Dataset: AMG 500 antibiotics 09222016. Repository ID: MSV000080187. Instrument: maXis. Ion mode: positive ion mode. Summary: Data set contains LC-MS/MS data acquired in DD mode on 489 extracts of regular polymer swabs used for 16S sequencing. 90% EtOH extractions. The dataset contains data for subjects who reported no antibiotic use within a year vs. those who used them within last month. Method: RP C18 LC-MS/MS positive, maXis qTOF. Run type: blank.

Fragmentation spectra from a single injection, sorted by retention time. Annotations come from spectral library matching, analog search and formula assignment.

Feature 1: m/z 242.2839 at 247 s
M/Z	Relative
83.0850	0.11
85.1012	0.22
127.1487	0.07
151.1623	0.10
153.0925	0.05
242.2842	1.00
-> The ion is C16H36N+. Estimated probability 1.00.
Annotated peaks: 242.2842 = C16H36N+ precursor | 127.1487 = C9H19+ | 85.1012 = C6H13+ | 83.0850 = C6H11+

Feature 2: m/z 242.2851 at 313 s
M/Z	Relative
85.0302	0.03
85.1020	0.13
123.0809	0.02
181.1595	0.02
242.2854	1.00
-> The ion is C16H36N+. Class: Organonitrogen compounds. Estimated probability 1.00.
Annotated peaks: 242.2854 = C16H36N+ precursor | 85.1020 = C6H13+

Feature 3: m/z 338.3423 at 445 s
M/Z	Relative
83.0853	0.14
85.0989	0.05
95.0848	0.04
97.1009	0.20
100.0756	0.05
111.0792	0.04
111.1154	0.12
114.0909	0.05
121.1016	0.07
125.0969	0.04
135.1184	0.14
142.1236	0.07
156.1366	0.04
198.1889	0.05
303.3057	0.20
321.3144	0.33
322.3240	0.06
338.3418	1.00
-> Ion C22H44NO+, likely [M+H]+ of C22H43NO; structure open. Class: Fatty Acyls. Estimated probability 0.96.
Annotated peaks: 338.3418 = C22H44NO+ precursor | 321.3144 = C22H41O+ (loss of NH3) | 303.3057 = C22H39+ (loss of H2O + NH3) | 142.1236 = C8H16NO+ | 125.0969 = C8H13O+ | 121.1016 = C9H13+ | 114.0909 = C6H12NO+ | 100.0756 = C5H10NO+ | 97.1009 = C7H13+ | 95.0848 = C7H11+ | 83.0853 = C6H11+

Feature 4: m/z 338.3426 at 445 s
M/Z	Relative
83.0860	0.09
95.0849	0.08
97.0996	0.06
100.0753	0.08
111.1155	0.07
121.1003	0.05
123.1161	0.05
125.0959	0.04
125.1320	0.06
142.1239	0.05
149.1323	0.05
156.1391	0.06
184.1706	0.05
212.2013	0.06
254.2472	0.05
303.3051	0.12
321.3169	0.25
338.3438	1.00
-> Ion C22H44NO+, likely [M+H]+ of C22H43NO; structure open. Class: Fatty Acyls. Estimated probability 0.97.
Annotated peaks: 338.3438 = C22H44NO+ precursor | 321.3169 = C22H41O+ (loss of NH3) | 303.3051 = C22H39+ (loss of H2O + NH3) | 254.2472 = C16H32NO+ (loss of C6H12) | 212.2013 = C13H26NO+ | 184.1706 = C11H22NO+ | 156.1391 = C9H18NO+ | 149.1323 = C11H17+ | 125.1320 = C9H17+ | 125.0959 = C8H13O+ | 123.1161 = C9H15+ | 121.1003 = C9H13+ | 100.0753 = C5H10NO+ | 95.0849 = C7H11+ | 83.0860 = C6H11+

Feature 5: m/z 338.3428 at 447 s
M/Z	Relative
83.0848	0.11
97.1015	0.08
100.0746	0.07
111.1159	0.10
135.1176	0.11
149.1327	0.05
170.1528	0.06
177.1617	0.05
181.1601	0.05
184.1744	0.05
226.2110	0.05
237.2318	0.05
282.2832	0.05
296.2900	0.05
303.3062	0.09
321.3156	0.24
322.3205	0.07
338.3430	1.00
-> Ion C22H44NO+, likely [M+H]+ of C22H43NO; structure open. Estimated probability 0.95.
Annotated peaks: 338.3430 = C22H44NO+ precursor | 321.3156 = C22H41O+ (loss of NH3) | 303.3062 = C22H39+ (loss of H2O + NH3) | 170.1528 = C10H20NO+ | 149.1327 = C11H17+ | 135.1176 = C10H15+ | 111.1159 = C8H15+ | 100.0746 = C5H10NO+ | 97.1015 = C7H13+ | 83.0848 = C6H11+

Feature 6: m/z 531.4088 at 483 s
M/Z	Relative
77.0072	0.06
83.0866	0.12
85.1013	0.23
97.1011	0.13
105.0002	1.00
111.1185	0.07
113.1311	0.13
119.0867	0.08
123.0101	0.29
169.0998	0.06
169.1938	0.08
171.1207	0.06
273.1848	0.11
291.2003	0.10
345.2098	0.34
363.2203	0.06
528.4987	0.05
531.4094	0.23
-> Level 3: C30H58O5S | [M+H]+ | CCCCCCCCCCCCOC(=O)CCSCCC(=O)OCCCCCCC(O)CCCCC or isomer Chain, branch and double-bond positions are not determined. Belongs to Carboxylic acids and derivatives.
Annotated peaks: 531.4094 = C30H59O5S+ precursor | 363.2203 = C18H35O5S+ | 345.2098 = C18H33O4S+ | 291.2003 = C15H31O3S+ | 273.1848 = C18H25O2+ | 123.0101 = C3H7O3S+ | 105.0002 = C3H5O2S+ | 97.1011 = C7H13+ | 85.1013 = C6H13+

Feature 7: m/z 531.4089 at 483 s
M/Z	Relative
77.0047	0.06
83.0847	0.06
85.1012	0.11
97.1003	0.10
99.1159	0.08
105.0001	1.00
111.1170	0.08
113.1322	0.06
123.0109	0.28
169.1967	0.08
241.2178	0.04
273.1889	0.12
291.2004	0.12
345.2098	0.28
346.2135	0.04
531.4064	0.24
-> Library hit: C(CSCCC(=O)OCCCCCCCCCCCC)C(=O)OCCCCCCC(O)CCCCC; C30H58O5S; [M+H]+. The spectrum does not place double bonds or branches. Compound class: Carboxylic acids and derivatives.
Annotated peaks: 531.4064 = C30H59O5S+ precursor | 345.2098 = C18H33O4S+ | 291.2004 = C15H31O3S+ | 273.1889 = C15H29O2S+ | 123.0109 = C3H7O3S+ | 113.1322 = C8H17+ | 111.1170 = C8H15+ | 105.0001 = C3H5O2S+ | 99.1159 = C7H15+ | 97.1003 = C7H13+ | 85.1012 = C6H13+ | 83.0847 = C6H11+ | 77.0047 = C2H5OS+

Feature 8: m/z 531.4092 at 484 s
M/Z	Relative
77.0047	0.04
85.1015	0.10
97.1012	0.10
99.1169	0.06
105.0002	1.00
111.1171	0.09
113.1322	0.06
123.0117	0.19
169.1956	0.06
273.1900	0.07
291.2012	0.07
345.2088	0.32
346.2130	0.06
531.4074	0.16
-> C30H58O5S, [M+H]+, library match (level 2). SMILES CCCCCCCCCCCCOC(=O)CCSCCC(=O)OCCCCCCC(O)CCCCC Chain, branch and double-bond positions are not determined.
Annotated peaks: 531.4074 = C30H59O5S+ precursor | 345.2088 = C18H33O4S+ | 169.1956 = C12H25+ | 123.0117 = C3H7O3S+ | 113.1322 = C8H17+ | 111.1171 = C8H15+ | 105.0002 = C3H5O2S+ | 99.1169 = C7H15+ | 97.1012 = C7H13+ | 85.1015 = C6H13+ | 77.0047 = C2H5OS+
